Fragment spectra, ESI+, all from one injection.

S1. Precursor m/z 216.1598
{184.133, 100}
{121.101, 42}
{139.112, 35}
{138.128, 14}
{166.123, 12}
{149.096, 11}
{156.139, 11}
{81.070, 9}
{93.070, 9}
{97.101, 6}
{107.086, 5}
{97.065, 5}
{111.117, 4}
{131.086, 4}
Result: Ion C11H22NO3+, likely [M+H]+ of C11H21NO3; structure open. Class: Fatty Acyls. Confidence 1.00. Elutes at 6.4 min.
Annotated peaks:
  81.070 C6H9+
  93.070 C7H9+
  97.065 C6H9O+
  97.101 C7H13+
  107.086 C8H11+
  111.117 C8H15+
  121.101 C9H13+ loss of C2H9NO3
  131.086 C10H11+ loss of CH11NO3
  138.128 C9H16N+ loss of C2H6O3
  139.112 C9H15O+ loss of C2H7NO2
  149.096 C10H13O+ loss of CH9NO2
  156.139 C9H18NO+ loss of C2H4O2
  166.123 C10H16NO+ loss of CH6O2
  184.133 C10H18NO2+ loss of CH4O

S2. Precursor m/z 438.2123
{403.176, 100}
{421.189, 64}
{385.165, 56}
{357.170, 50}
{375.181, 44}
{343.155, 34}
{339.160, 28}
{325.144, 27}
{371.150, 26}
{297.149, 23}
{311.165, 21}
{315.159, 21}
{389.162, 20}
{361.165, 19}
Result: Ion C22H32NO8+, likely [M+NH4]+ of C22H28O8; structure open. Confidence 0.96. Elutes at 6.4 min.
Annotated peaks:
  297.149 C19H21O3+
  311.165 C20H23O3+
  315.159 C19H23O4+
  325.144 C20H21O4+
  339.160 C21H23O4+ loss of CH9NO4
  343.155 C20H23O5+ loss of C2H9NO3
  357.170 C21H25O5+ loss of CH7NO3
  361.165 C20H25O6+ loss of C2H7NO2
  371.150 C21H23O6+ loss of CH9NO2
  375.181 C21H27O6+ loss of CH5NO2
  385.165 C22H25O6+ loss of 2 H2O + NH3
  403.176 C22H27O7+ loss of H2O + NH3

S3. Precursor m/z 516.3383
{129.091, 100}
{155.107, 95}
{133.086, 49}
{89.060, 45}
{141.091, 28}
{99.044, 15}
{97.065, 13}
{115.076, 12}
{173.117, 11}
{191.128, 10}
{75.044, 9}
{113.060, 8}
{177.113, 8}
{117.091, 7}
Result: Ion C23H50NO11+, likely [M+NH4]+ of C23H46O11; structure open. Confidence 0.97. Elutes at 6.4 min.
Annotated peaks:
  75.044 C3H7O2+
  89.060 C4H9O2+
  97.065 C6H9O+
  99.044 C5H7O2+
  113.060 C6H9O2+
  115.076 C6H11O2+
  117.091 C6H13O2+
  129.091 C7H13O2+
  133.086 C6H13O3+
  141.091 C8H13O2+
  155.107 C9H15O2+
  173.117 C9H17O3+
  177.113 C8H17O4+
  191.128 C9H19O4+

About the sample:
Source given for the study: Ocean Environmental Samples
MS platform: Q Exactive
Study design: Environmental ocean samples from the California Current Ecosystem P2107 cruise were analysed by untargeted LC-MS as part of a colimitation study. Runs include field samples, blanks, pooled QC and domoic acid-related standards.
Sample metadata: method: Q Exactive
Study: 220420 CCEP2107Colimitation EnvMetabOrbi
Keywords: Ocean
